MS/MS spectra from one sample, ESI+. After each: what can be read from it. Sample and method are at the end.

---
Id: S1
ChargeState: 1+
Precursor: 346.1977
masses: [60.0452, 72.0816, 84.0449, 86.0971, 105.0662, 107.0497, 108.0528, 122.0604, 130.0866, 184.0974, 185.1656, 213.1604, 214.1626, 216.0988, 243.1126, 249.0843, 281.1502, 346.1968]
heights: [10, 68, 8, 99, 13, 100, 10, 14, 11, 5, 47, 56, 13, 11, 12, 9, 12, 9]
annotation: ["C2H6NO+", "C4H10N+", "C4H6NO+", "C5H12N+", "C3H9N2O2+", "C7H7O+", null, "C7H8NO+", "C6H12NO2+", "C9H14NO3+ (C6H14N2O3 lost)", "C10H21N2O+ (C5H7NO5 lost)", "C11H21N2O2+ (C4H7NO4 lost)", null, "C8H14N3O4+ (C7H14O2 lost)", null, null, "C14H21N2O4+ (CH7NO2 lost)", "C15H28N3O6+ (precursor)"]
Interpretation: C15H28N3O6+; most likely C15H27N3O6 as [M+H]+. No structure assigned. Confidence 0.99. Retention time: 221 s.

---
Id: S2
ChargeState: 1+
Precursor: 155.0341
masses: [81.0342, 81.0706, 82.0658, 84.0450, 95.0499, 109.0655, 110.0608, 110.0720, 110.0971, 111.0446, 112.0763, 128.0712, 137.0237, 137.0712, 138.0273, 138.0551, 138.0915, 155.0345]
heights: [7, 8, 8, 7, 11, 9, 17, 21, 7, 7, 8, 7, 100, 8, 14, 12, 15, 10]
annotation: ["C5H5O+ (C2H2O3 lost)", null, null, null, null, null, null, null, null, "C6H7O2+ (CO2 lost)", null, null, "C7H5O3+ (H2O lost)", null, null, null, null, "C7H7O4+ (precursor)"]
Interpretation: C7H7O4+; most likely C7H6O4 as [M+H]+. No structure assigned. Confidence 0.99. Retention time: 218 s.
Chance of each structure for C7H6O4 [M+H]+: 2,3-Dihydroxybenzoic acid, O=C(O)c1cccc(O)c1O: 0.06; 2,5-dihydroxybenzoic acid, O=C(O)c1cc(O)ccc1O: 0.04; none of these: 0.90

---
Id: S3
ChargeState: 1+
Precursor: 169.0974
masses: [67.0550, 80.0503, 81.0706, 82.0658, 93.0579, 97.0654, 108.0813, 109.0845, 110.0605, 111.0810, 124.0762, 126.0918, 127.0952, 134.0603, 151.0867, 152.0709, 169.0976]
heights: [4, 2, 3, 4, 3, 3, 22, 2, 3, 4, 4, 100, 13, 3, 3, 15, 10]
annotation: ["C5H7+ (C3H6N2O2 lost)", null, null, "C5H8N+ (C3H5NO2 lost)", null, null, "C7H10N+ (CH3NO2 lost)", null, null, null, "C7H10NO+ (CH3NO lost)", "C7H12NO+ (HNCO lost)", null, null, null, "C8H10NO2+ (NH3 lost)", "C8H13N2O2+ (precursor)"]
Interpretation: Composition C8H13N2O2+; not identified further. Confidence 1.00. Retention time: 223 s.

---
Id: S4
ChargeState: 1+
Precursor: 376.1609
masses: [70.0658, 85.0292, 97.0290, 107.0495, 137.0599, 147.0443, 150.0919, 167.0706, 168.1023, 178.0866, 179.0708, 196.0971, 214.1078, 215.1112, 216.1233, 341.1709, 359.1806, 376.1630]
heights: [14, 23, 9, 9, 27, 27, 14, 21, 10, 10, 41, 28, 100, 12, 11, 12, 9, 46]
annotation: ["C4H8N+", "C4H5O2+", "C5H5O2+", "C7H7O+", "C8H9O2+", "C9H7O2+", "C9H12NO+", "C9H11O3+", "C9H14NO2+", "C10H12NO2+ (C6H14O7 lost)", "C10H11O3+ (C6H15NO6 lost)", "C10H14NO3+ (C6H12O6 lost)", "C10H16NO4+ (C6H10O5 lost)", null, "C10H18NO4+ (C6H8O5 lost)", null, null, "C16H26NO9+ (precursor)"]
Interpretation: Tentative composition C16H26NO9+. Confidence 0.79. Retention time: 220 s.

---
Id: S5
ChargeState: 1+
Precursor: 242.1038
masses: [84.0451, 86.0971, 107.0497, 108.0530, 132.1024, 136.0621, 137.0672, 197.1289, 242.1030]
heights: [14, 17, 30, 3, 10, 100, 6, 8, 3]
annotation: ["C4H6NO+ (C8H6N4 lost)", null, "C7H7O+ (C5H5N5 lost)", null, null, "C5H6N5+ (C7H6O lost)", null, null, "C12H12N5O+ (precursor)"]
Interpretation: Composition C12H12N5O+; not identified further. Likely class: Imidazopyrimidines. Confidence 0.98. Retention time: 217 s.

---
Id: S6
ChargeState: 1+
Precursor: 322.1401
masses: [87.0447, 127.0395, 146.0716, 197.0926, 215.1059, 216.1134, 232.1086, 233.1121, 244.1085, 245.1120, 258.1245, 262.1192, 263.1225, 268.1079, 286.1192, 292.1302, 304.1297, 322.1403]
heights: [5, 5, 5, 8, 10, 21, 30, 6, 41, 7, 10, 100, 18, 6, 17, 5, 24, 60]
annotation: ["C4H7O2+", "C6H7O3+ (C9H13N3O2 lost)", "C8H8N3+ (C7H12O5 lost)", "C9H13N2O3+ (C6H7NO2 lost)", null, "C12H14N3O+ (C3H6O4 lost)", "C12H14N3O2+ (C3H6O3 lost)", null, "C13H14N3O2+ (C2H6O3 lost)", null, "C14H16N3O2+ (CH2O2 + H2O lost)", "C13H16N3O3+ (C2H4O2 lost)", null, null, "C15H16N3O3+ (2 H2O lost)", "C14H18N3O4+ (CH2O lost)", "C15H18N3O4+ (H2O lost)", "C15H20N3O5+ (precursor)"]
Interpretation: C15H20N3O5+; most likely C15H19N3O5 as [M+H]+. No structure assigned. Confidence 0.97. Retention time: 217 s.

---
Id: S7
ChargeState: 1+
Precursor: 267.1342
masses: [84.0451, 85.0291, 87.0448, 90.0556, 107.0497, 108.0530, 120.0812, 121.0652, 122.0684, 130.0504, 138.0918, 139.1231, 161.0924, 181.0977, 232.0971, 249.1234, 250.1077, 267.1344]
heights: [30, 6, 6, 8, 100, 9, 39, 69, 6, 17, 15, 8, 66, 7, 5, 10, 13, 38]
annotation: ["C4H6NO+ (C9H13NO3 lost)", "C4H5O2+ (C9H14N2O2 lost)", "C4H7O2+ (C9H12N2O2 lost)", "C3H8NO2+ (C10H11NO2 lost)", "C7H7O+ (C6H12N2O3 lost)", null, "C8H10N+ (C5H9NO4 lost)", "C8H9O+ (C5H10N2O3 lost)", null, "C5H8NO3+ (C8H11NO lost)", "C8H12NO+ (C5H7NO3 lost)", "C8H15N2+ (C5H4O4 lost)", "C6H13N2O3+ (C7H6O lost)", "C9H13N2O2+ (C4H6O2 lost)", "C13H14NO3+ (H2O + NH3 lost)", null, "C13H16NO4+ (NH3 lost)", "C13H19N2O4+ (precursor)"]
Interpretation: C13H19N2O4+; most likely C13H18N2O4 as [M+H]+. No structure assigned. Likely class: Carboxylic acids and derivatives. Confidence 0.85. Retention time: 219 s.

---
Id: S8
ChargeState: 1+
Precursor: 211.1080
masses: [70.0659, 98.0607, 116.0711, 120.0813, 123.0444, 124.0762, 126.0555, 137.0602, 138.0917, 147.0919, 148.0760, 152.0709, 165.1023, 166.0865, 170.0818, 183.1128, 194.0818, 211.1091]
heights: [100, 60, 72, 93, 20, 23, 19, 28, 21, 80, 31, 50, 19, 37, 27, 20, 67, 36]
annotation: ["C4H8N+ (C6H7NO3 lost)", "C5H8NO+ (C5H7NO2 lost)", "C5H10NO2+ (C5H5NO lost)", "C8H10N+ (C2H5NO3 lost)", "C7H7O2+ (C3H8N2O lost)", "C7H10NO+ (C3H5NO2 lost)", "C6H8NO2+ (C4H7NO lost)", "C8H9O2+ (C2H6N2O lost)", "C8H12NO+ (C2H3NO2 lost)", "C9H11N2+ (CH2O2 + H2O lost)", "C9H10NO+ (CH5NO2 lost)", "C8H10NO2+ (C2H5NO lost)", "C9H13N2O+ (CH2O2 lost)", "C9H12NO2+ (CH3NO lost)", "C8H12NO3+ (C2H3N lost)", "C9H15N2O2+ (CO lost)", "C10H12NO3+ (NH3 lost)", "C10H15N2O3+ (precursor)"]
Interpretation: C10H15N2O3+; most likely C10H14N2O3 as [M+H]+. No structure assigned. Likely class: Carboxylic acids and derivatives. Confidence 0.88. Retention time: 225 s.

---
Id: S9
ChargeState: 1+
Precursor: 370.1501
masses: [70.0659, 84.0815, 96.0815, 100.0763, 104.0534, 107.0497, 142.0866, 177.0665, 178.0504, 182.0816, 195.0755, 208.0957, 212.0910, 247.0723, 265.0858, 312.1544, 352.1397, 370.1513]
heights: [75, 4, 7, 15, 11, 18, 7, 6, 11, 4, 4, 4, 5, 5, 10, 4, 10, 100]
annotation: ["C4H8N+", "C5H10N+", "C6H10N+", "C5H10NO+", null, "C7H7O+", "C7H12NO2+", null, "C9H8NO3+ (C8H16O5 lost)", "C9H12NO3+ (C8H12O5 lost)", null, null, null, null, null, null, "C17H22NO7+ (H2O lost)", "C17H24NO8+ (precursor)"]
Interpretation: Tentative composition C17H24NO8+. Confidence 0.59. Retention time: 222 s.

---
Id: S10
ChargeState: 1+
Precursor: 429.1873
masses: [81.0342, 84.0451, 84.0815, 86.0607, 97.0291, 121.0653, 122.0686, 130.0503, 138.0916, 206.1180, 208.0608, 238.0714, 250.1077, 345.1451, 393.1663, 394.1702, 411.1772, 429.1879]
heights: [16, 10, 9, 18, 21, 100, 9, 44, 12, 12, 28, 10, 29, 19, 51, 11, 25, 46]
annotation: ["C5H5O+", "C4H6NO+", "C5H10N+", "C4H8NO+", "C5H5O2+", "C8H9O+", null, "C5H8NO3+", "C8H12NO+", "C12H16NO2+", "C10H10NO4+", "C11H12NO5+ (C8H17NO4 lost)", "C13H16NO4+ (C6H13NO5 lost)", "C18H21N2O5+ (CH8O4 lost)", "C19H25N2O7+ (2 H2O lost)", null, "C19H27N2O8+ (H2O lost)", "C19H29N2O9+ (precursor)"]
Interpretation: C19H29N2O9+; most likely C19H28N2O9 as [M+H]+. No structure assigned. Confidence 0.97. Retention time: 221 s.

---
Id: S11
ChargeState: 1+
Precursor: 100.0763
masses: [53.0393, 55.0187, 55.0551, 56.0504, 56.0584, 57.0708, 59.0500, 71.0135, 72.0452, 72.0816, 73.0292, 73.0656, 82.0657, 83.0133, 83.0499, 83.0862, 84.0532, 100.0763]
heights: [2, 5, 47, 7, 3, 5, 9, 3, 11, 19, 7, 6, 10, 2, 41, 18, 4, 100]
annotation: ["C4H5+ (CH5NO lost)", "C3H3O+ (C2H7N lost)", "C4H7+ (CH3NO lost)", "C3H6N+ (C2H4O lost)", null, "C4H9+ (HNCO lost)", "C3H7O+ (C2H3N lost)", null, "C3H6NO+ (C2H4 lost)", "C4H10N+ (CO lost)", null, "C4H9O+ (HCN lost)", "C5H8N+ (H2O lost)", null, "C5H7O+ (NH3 lost)", null, null, "C5H10NO+ (precursor)"]
Interpretation: Composition C5H10NO+; not identified further. Confidence 1.00. Retention time: 221 s.

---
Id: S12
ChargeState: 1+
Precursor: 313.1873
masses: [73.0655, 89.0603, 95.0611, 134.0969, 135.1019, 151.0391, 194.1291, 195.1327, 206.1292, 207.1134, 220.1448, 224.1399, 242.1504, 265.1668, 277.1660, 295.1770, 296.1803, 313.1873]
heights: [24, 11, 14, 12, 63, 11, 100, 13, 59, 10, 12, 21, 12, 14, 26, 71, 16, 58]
annotation: ["C4H9O+", null, "C5H7N2+", "C9H12N+ (C5H13N3O4 lost)", "C6H15O3+ (C8H10N4O lost)", "C8H7O3+ (C6H18N4O lost)", "C10H16N3O+ (C4H9NO3 lost)", null, "C11H16N3O+ (C3H9NO3 lost)", "C11H15N2O2+ (C3H10N2O2 lost)", "C12H18N3O+ (C2H7NO3 lost)", "C11H18N3O2+ (C3H7NO2 lost)", "C11H20N3O3+ (C3H5NO lost)", "C13H21N4O2+ (CH4O2 lost)", null, "C14H23N4O3+ (H2O lost)", null, "C14H25N4O4+ (precursor)"]
Interpretation: Tentative composition C14H25N4O4+. Confidence 0.65. Retention time: 224 s.

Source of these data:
Organism: Cyrtopodium glutiniferum
Instrument: Q Exactive Plus
Preparation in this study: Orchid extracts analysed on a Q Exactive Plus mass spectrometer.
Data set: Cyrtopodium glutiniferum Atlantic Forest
